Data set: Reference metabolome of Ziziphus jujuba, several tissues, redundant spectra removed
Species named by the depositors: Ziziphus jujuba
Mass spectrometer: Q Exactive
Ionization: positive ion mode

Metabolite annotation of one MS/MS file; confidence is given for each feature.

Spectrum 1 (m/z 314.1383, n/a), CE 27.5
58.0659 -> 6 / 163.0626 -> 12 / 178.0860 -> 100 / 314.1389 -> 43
The ion is C18H20NO4+. Class: Protoberberine alkaloids and derivatives. (p = 1.00).
Fragment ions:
- 314.1389: C18H20NO4+ (precursor)
- 178.0860: C10H12NO2+ loss of C8H8O2
- 163.0626: C9H9NO2+•
- 58.0659: C3H8N+

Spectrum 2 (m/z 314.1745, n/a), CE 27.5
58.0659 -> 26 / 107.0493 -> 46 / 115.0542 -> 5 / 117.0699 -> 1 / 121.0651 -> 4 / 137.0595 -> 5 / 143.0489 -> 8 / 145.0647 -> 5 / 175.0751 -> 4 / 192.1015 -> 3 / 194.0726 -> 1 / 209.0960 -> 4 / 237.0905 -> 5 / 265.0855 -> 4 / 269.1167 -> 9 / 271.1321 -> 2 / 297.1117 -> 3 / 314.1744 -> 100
Lotusine, COc1cc2c(cc1O)CC[N+](C)(C)C2Cc1ccc(O)cc1 or a close isomer (C19H24NO3, [M]+). (p = 0.92).
Ranked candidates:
- 0.27 Lotusine, COc1cc2c(cc1O)CC[N+](C)(C)C2Cc1ccc(O)cc1 as [M]+
- 0.12 Magnocurarine, COc1cc2c(cc1O)C(Cc1ccc([O-])cc1)[N+](C)(C)CC2 as [M]+
- 0.08 Oblongine, COc1ccc2c(c1O)C(Cc1ccc(O)cc1)[N+](C)(C)CC2 as [M]+
- 0.53 not listed
Fragment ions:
- 314.1744: C19H24NO3+ (precursor)
- 269.1167: C17H17O3+ loss of C2H7N
- 237.0905: C16H13O2+ loss of C3H11NO
- 209.0960: C15H13O+ loss of C4H11NO2
- 192.1015: C11H14NO2+ loss of C8H10O
- 175.0751: C11H11O2+ loss of C8H13NO
- 145.0647: C10H9O+ loss of C9H15NO2
- 143.0489: C10H7O+ loss of C9H17NO2
- 137.0595: C8H9O2+ loss of C11H15NO
- 121.0651: C8H9O+ loss of C11H15NO2
- 115.0542: C9H7+ loss of C10H17NO3
- 107.0493: C7H7O+
- 58.0659: C3H8N+

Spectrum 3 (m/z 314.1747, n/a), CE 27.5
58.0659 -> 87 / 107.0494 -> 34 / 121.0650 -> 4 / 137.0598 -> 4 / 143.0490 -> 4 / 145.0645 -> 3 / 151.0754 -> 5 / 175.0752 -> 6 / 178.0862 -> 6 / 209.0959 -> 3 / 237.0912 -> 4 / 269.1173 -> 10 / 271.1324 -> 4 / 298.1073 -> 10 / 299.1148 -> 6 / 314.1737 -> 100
Lotusine, COc1cc2c(cc1O)CC[N+](C)(C)C2Cc1ccc(O)cc1 or a close isomer (C19H24NO3, [M]+). (p = 0.91).
Ranked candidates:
- 0.26 Lotusine, COc1cc2c(cc1O)CC[N+](C)(C)C2Cc1ccc(O)cc1 as [M]+
- 0.12 Magnocurarine, COc1cc2c(cc1O)C(Cc1ccc([O-])cc1)[N+](C)(C)CC2 as [M]+
- 0.08 Oblongine, COc1ccc2c(c1O)C(Cc1ccc(O)cc1)[N+](C)(C)CC2 as [M]+
- 0.54 not listed
Fragment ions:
- 314.1737: C19H24NO3+ (precursor)
- 271.1324: C17H19O3+ loss of C2H5N
- 269.1173: C17H17O3+ loss of C2H7N
- 237.0912: C16H13O2+ loss of C3H11NO
- 178.0862: C10H12NO2+ loss of C9H12O
- 175.0752: C11H11O2+ loss of C8H13NO
- 151.0754: C9H11O2+ loss of C10H13NO
- 143.0490: C10H7O+ loss of C9H17NO2
- 137.0598: C8H9O2+ loss of C11H15NO
- 121.0650: C8H9O+ loss of C11H15NO2
- 107.0494: C7H7O+
- 58.0659: C3H8N+

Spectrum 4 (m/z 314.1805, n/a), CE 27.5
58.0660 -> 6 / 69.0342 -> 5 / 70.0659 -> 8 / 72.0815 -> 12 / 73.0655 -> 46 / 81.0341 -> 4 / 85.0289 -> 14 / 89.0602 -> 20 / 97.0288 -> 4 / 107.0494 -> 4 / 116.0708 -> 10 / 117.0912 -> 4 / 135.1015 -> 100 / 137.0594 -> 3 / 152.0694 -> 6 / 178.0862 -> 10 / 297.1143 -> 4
Ion C12H28NO8+, likely [M+NH4]+ of C12H24O8; structure open. Class: Organooxygen compounds. (p = 0.94).
Ranked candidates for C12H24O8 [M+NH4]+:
- 0.18 CCOCCOCCOC1OC(CO)C(O)C(O)C1O (in silico)
- 0.82 not listed
Fragment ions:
- 135.1015: C6H15O3+ loss of C6H13NO5
- 107.0494: C7H7O+
- 97.0288: C5H5O2+
- 89.0602: C4H9O2+
- 85.0289: C4H5O2+
- 73.0655: C4H9O+
- 69.0342: C4H5O+

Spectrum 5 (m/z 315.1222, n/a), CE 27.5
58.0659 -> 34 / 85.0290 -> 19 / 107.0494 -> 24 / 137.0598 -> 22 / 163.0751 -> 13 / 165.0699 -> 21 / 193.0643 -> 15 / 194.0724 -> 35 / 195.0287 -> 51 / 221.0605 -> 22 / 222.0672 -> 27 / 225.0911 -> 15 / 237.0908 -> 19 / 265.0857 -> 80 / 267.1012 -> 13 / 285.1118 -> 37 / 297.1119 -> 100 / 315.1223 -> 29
The ion is C18H19O5+. (p = 1.00).
Fragment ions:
- 315.1223: C18H19O5+ (precursor)
- 297.1119: C18H17O4+ loss of H2O
- 285.1118: C17H17O4+ loss of CH2O
- 267.1012: C17H15O3+ loss of CH4O2
- 265.0857: C17H13O3+ loss of CH6O2
- 237.0908: C16H13O2+ loss of C2H6O3
- 225.0911: C15H13O2+ loss of C3H6O3
- 222.0672: C15H10O2+•
- 221.0605: C15H9O2+ loss of C3H10O3
- 195.0287: C9H7O5+ loss of C9H12
- 194.0724: C14H10O+•
- 193.0643: C14H9O+ loss of C4H10O4
- 165.0699: C13H9+ loss of C5H10O5
- 163.0751: C10H11O2+ loss of C8H8O3
- 137.0598: C8H9O2+ loss of C10H10O3
- 107.0494: C7H7O+
- 85.0290: C4H5O2+

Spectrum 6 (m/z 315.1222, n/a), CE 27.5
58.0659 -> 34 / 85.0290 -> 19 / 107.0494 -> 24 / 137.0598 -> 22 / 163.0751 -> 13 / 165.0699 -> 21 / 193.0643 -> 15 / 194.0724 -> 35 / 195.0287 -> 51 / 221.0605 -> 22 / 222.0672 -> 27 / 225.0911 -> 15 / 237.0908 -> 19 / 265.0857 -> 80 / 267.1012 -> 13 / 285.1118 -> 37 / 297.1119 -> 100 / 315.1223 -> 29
The ion is C18H19O5+. (p = 1.00).
Fragment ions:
- 315.1223: C18H19O5+ (precursor)
- 297.1119: C18H17O4+ loss of H2O
- 285.1118: C17H17O4+ loss of CH2O
- 267.1012: C17H15O3+ loss of CH4O2
- 265.0857: C17H13O3+ loss of CH6O2
- 237.0908: C16H13O2+ loss of C2H6O3
- 225.0911: C15H13O2+ loss of C3H6O3
- 222.0672: C15H10O2+•
- 221.0605: C15H9O2+ loss of C3H10O3
- 195.0287: C9H7O5+ loss of C9H12
- 194.0724: C14H10O+•
- 193.0643: C14H9O+ loss of C4H10O4
- 165.0699: C13H9+ loss of C5H10O5
- 163.0751: C10H11O2+ loss of C8H8O3
- 137.0598: C8H9O2+ loss of C10H10O3
- 107.0494: C7H7O+
- 85.0290: C4H5O2+

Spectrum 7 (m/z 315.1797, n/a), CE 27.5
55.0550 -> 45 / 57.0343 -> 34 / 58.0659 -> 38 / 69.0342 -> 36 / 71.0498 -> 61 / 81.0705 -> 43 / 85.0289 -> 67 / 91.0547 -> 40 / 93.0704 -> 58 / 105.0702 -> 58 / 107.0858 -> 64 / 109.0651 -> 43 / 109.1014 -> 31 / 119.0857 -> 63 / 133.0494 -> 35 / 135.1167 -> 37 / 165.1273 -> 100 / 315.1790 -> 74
The ion is C16H27O6+. (p = 0.99).
Fragment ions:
- 315.1790: C16H27O6+ (precursor)
- 165.1273: C11H17O+ loss of C5H10O5
- 135.1167: C10H15+ loss of C6H12O6
- 133.0494: C5H9O4+ loss of C11H18O2
- 119.0857: C9H11+ loss of C7H16O6
- 109.1014: C8H13+
- 109.0651: C7H9O+
- 107.0858: C8H11+
- 105.0702: C8H9+
- 93.0704: C7H9+
- 91.0547: C7H7+
- 85.0289: C4H5O2+
- 81.0705: C6H9+
- 71.0498: C4H7O+
- 69.0342: C4H5O+
- 57.0343: C3H5O+
- 55.0550: C4H7+

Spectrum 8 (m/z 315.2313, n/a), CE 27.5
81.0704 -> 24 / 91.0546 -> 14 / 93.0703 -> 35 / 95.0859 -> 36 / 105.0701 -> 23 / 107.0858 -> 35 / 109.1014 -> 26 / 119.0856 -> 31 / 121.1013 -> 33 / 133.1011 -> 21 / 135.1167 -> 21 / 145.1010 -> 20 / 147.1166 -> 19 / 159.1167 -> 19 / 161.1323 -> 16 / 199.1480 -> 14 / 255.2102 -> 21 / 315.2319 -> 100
The ion is C21H31O2+. (p = 1.00).
Fragment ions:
- 315.2319: C21H31O2+ (precursor)
- 255.2102: C19H27+ loss of C2H4O2
- 199.1480: C15H19+ loss of C6H12O2
- 161.1323: C12H17+ loss of C9H14O2
- 159.1167: C12H15+ loss of C9H16O2
- 147.1166: C11H15+ loss of C10H16O2
- 145.1010: C11H13+ loss of C10H18O2
- 135.1167: C10H15+ loss of C11H16O2
- 133.1011: C10H13+ loss of C11H18O2
- 121.1013: C9H13+ loss of C12H18O2
- 119.0856: C9H11+ loss of C12H20O2
- 109.1014: C8H13+
- 107.0858: C8H11+
- 105.0701: C8H9+
- 95.0859: C7H11+
- 93.0703: C7H9+
- 91.0546: C7H7+
- 81.0704: C6H9+

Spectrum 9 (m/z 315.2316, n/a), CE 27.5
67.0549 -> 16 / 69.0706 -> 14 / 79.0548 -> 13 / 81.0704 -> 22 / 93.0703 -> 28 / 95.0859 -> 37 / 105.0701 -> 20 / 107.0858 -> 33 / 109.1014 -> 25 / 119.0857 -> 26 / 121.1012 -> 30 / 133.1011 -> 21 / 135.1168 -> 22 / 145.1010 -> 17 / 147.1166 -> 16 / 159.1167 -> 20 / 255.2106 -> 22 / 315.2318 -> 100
The ion is C21H31O2+. (p = 1.00).
Fragment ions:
- 315.2318: C21H31O2+ (precursor)
- 255.2106: C19H27+ loss of C2H4O2
- 159.1167: C12H15+ loss of C9H16O2
- 147.1166: C11H15+ loss of C10H16O2
- 145.1010: C11H13+ loss of C10H18O2
- 135.1168: C10H15+ loss of C11H16O2
- 133.1011: C10H13+ loss of C11H18O2
- 121.1012: C9H13+ loss of C12H18O2
- 119.0857: C9H11+ loss of C12H20O2
- 109.1014: C8H13+
- 107.0858: C8H11+
- 105.0701: C8H9+
- 95.0859: C7H11+
- 93.0703: C7H9+
- 81.0704: C6H9+
- 79.0548: C6H7+
- 69.0706: C5H9+
- 67.0549: C5H7+

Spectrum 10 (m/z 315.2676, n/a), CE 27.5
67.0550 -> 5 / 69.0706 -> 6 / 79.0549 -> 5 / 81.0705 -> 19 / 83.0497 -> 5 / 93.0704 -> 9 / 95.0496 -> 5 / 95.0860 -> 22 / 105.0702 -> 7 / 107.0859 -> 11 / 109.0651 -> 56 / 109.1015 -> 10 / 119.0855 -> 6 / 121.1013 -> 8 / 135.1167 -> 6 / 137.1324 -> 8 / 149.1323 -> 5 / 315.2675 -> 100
The ion is C22H35O+. (p = 0.97).
Fragment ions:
- 315.2675: C22H35O+ (precursor)
- 149.1323: C11H17+ loss of C11H18O
- 137.1324: C10H17+ loss of C12H18O
- 135.1167: C10H15+ loss of C12H20O
- 121.1013: C9H13+ loss of C13H22O
- 119.0855: C9H11+ loss of C13H24O
- 109.1015: C8H13+
- 109.0651: C7H9O+
- 107.0859: C8H11+
- 105.0702: C8H9+
- 95.0860: C7H11+
- 95.0496: C6H7O+
- 93.0704: C7H9+
- 83.0497: C5H7O+
- 81.0705: C6H9+
- 79.0549: C6H7+
- 69.0706: C5H9+
- 67.0550: C5H7+

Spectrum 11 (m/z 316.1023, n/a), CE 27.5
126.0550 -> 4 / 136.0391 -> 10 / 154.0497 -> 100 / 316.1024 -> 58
Best ion formula, uncertain: C13H18NO8+. (p = 0.71).
Fragment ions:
- 316.1024: C13H18NO8+ (precursor)
- 154.0497: C7H8NO3+ loss of C6H10O5
- 136.0391: C7H6NO2+ loss of C6H12O6

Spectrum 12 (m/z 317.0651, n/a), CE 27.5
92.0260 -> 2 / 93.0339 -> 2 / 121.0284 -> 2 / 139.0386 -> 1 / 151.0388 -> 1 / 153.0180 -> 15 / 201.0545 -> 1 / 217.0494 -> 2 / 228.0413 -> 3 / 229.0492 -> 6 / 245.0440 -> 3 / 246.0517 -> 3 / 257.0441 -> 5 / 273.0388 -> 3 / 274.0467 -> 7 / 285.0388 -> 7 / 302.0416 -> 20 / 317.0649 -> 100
The ion is C16H13O7+. (p = 1.00).
Fragment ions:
- 317.0649: C16H13O7+ (precursor)
- 302.0416: C15H10O7+•
- 285.0388: C15H9O6+ loss of CH4O
- 274.0467: C14H10O6+•
- 273.0388: C14H9O6+ loss of C2H4O
- 257.0441: C14H9O5+ loss of C2H4O2
- 246.0517: C13H10O5+•
- 245.0440: C13H9O5+ loss of C3H4O2
- 229.0492: C13H9O4+ loss of C3H4O3
- 228.0413: C13H8O4+•
- 217.0494: C12H9O4+ loss of C4H4O3
- 201.0545: C12H9O3+ loss of C4H4O4
- 153.0180: C7H5O4+ loss of C9H8O3
- 151.0388: C8H7O3+ loss of C8H6O4
- 139.0386: C7H7O3+ loss of C9H6O4
- 121.0284: C7H5O2+ loss of C9H8O5
- 93.0339: C6H5O+
- 92.0260: C6H4O+•

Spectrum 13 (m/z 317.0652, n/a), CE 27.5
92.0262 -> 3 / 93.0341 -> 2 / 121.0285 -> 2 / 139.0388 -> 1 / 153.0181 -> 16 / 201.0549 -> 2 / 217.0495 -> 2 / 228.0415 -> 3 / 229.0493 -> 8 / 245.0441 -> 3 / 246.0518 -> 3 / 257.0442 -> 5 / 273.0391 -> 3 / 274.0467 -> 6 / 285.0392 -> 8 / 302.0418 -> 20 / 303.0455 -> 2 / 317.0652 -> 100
The ion is C16H13O7+. (p = 1.00).
Fragment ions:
- 317.0652: C16H13O7+ (precursor)
- 302.0418: C15H10O7+•
- 285.0392: C15H9O6+ loss of CH4O
- 274.0467: C14H10O6+•
- 273.0391: C14H9O6+ loss of C2H4O
- 257.0442: C14H9O5+ loss of C2H4O2
- 246.0518: C13H10O5+•
- 245.0441: C13H9O5+ loss of C3H4O2
- 229.0493: C13H9O4+ loss of C3H4O3
- 228.0415: C13H8O4+•
- 217.0495: C12H9O4+ loss of C4H4O3
- 201.0549: C12H9O3+ loss of C4H4O4
- 153.0181: C7H5O4+ loss of C9H8O3
- 139.0388: C7H7O3+ loss of C9H6O4
- 121.0285: C7H5O2+ loss of C9H8O5
- 93.0341: C6H5O+
- 92.0262: C6H4O+•

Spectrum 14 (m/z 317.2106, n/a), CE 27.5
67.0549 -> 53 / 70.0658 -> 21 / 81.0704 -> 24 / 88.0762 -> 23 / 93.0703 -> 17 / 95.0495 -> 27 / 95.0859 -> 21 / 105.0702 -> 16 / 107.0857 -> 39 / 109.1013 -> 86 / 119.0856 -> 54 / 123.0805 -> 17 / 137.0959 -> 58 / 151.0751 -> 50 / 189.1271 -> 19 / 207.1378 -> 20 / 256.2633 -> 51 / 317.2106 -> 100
Precursor ion composition C20H29O3+; no structure assigned.
Fragment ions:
- 317.2106: C20H29O3+ (precursor)
- 207.1378: C13H19O2+ loss of C7H10O
- 189.1271: C13H17O+ loss of C7H12O2
- 151.0751: C9H11O2+ loss of C11H18O
- 137.0959: C9H13O+ loss of C11H16O2
- 123.0805: C8H11O+ loss of C12H18O2
- 119.0856: C9H11+ loss of C11H18O3
- 109.1013: C8H13+
- 107.0857: C8H11+
- 105.0702: C8H9+
- 95.0859: C7H11+
- 95.0495: C6H7O+
- 93.0703: C7H9+
- 81.0704: C6H9+
- 67.0549: C5H7+

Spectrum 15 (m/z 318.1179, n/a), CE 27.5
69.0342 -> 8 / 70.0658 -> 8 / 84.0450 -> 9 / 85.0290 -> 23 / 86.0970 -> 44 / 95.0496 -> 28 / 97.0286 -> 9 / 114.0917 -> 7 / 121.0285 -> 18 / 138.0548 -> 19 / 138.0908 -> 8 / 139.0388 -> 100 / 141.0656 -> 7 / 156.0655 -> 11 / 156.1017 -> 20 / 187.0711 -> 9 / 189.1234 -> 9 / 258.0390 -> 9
The ion is C13H20NO8+. (p = 0.99).
Fragment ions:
- 156.1017: C8H14NO2+ loss of C5H6O6
- 156.0655: C7H10NO3+ loss of C6H10O5
- 139.0388: C7H7O3+ loss of C6H13NO5
- 121.0285: C7H5O2+ loss of C6H15NO6
- 97.0286: C5H5O2+
- 95.0496: C6H7O+
- 85.0290: C4H5O2+
- 69.0342: C4H5O+

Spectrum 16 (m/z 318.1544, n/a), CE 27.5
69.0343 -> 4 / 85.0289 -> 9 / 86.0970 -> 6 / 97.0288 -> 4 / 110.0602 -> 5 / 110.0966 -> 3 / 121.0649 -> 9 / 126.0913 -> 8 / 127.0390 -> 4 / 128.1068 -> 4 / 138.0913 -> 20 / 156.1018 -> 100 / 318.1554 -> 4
Ion C14H24NO7+, likely [M+H]+ of C14H23NO7; structure open. (p = 0.98).
Fragment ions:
- 318.1554: C14H24NO7+ (precursor)
- 156.1018: C8H14NO2+ loss of C6H10O5
- 138.0913: C8H12NO+ loss of C6H12O6
- 126.0913: C7H12NO+ loss of C7H12O6
- 121.0649: C8H9O+ loss of C6H15NO6
- 110.0602: C6H8NO+
- 86.0970: C5H12N+
- 85.0289: C4H5O2+
- 69.0343: C4H5O+

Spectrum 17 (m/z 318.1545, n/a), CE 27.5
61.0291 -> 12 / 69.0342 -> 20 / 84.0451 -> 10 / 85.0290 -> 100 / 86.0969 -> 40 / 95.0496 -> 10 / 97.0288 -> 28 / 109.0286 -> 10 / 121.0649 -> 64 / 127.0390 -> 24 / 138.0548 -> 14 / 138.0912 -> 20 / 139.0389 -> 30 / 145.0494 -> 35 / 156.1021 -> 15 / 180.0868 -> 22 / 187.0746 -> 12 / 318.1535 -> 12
The ion is C14H24NO7+. (p = 1.00).
Fragment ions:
- 318.1535: C14H24NO7+ (precursor)
- 187.0746: C12H11O2+ loss of C2H13NO5
- 180.0868: C6H14NO5+ loss of C8H10O2
- 156.1021: C8H14NO2+ loss of C6H10O5
- 145.0494: C6H9O4+ loss of C8H15NO3
- 139.0389: C7H7O3+ loss of C7H17NO4
- 127.0390: C6H7O3+ loss of C8H17NO4
- 121.0649: C8H9O+ loss of C6H15NO6
- 109.0286: C6H5O2+
- 97.0288: C5H5O2+
- 95.0496: C6H7O+
- 85.0290: C4H5O2+
- 69.0342: C4H5O+
- 61.0291: C2H5O2+

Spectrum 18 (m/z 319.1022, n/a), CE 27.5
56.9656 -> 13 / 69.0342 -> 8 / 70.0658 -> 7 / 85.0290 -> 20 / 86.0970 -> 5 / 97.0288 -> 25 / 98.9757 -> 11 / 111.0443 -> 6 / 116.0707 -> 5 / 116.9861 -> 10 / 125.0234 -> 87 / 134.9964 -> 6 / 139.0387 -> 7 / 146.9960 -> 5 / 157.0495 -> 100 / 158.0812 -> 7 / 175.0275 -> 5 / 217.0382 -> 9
Ion C13H19O9+, likely [M+H]+ of C13H18O9; structure open. (p = 0.91).
Fragment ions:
- 157.0495: C7H9O4+ loss of C6H10O5
- 139.0387: C7H7O3+ loss of C6H12O6
- 125.0234: C6H5O3+ loss of C7H14O6
- 111.0443: C6H7O2+
- 97.0288: C5H5O2+
- 85.0290: C4H5O2+
- 69.0342: C4H5O+

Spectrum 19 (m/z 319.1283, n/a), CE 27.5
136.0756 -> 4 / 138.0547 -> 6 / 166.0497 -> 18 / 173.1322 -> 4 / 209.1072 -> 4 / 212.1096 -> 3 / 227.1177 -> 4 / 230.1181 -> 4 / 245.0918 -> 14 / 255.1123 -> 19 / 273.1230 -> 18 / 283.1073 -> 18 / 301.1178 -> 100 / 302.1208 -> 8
Ion C16H19N2O5+, likely [M+H]+ of C16H18N2O5; structure open. (p = 0.81).
Fragment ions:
- 301.1178: C16H17N2O4+ loss of H2O
- 283.1073: C16H15N2O3+ loss of 2 H2O
- 273.1230: C15H17N2O3+ loss of CH2O2
- 255.1123: C15H15N2O2+ loss of CH2O2 + H2O
- 245.0918: C13H13N2O3+ loss of C3H6O2
- 173.1322: C13H17+ loss of C3H2N2O5
- 166.0497: C8H8NO3+ loss of C8H11NO2
- 138.0547: C7H8NO2+ loss of C9H11NO3

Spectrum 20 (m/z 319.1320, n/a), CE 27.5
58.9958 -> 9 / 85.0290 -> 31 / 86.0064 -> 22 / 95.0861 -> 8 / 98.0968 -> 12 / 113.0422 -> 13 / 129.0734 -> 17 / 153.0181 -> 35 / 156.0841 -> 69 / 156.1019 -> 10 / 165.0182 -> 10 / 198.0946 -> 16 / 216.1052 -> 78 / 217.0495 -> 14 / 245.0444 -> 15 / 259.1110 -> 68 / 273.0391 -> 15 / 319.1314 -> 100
Ion C13H23N2O5S+, likely [M+H]+ of C13H22N2O5S; structure open. (p = 0.92).
Fragment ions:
- 319.1314: C13H23N2O5S+ (precursor)
- 259.1110: C11H19N2O3S+ loss of C2H4O2
- 216.1052: C10H18NO2S+ loss of C3H5NO3
- 198.0946: C10H16NOS+ loss of C3H7NO4
- 165.0182: C8H5O4+ loss of C5H18N2OS
- 156.1019: C8H14NO2+ loss of C5H9NO3S
- 156.0841: C8H14NS+ loss of C5H9NO5
- 153.0181: C7H5O4+ loss of C6H18N2OS
- 129.0734: C7H13S+ loss of C6H10N2O5
- 113.0422: C6H9S+
- 98.0968: C6H12N+
- 95.0861: C7H11+
- 86.0064: C3H4NS+
- 85.0290: C4H5O2+
- 58.9958: C2H3S+
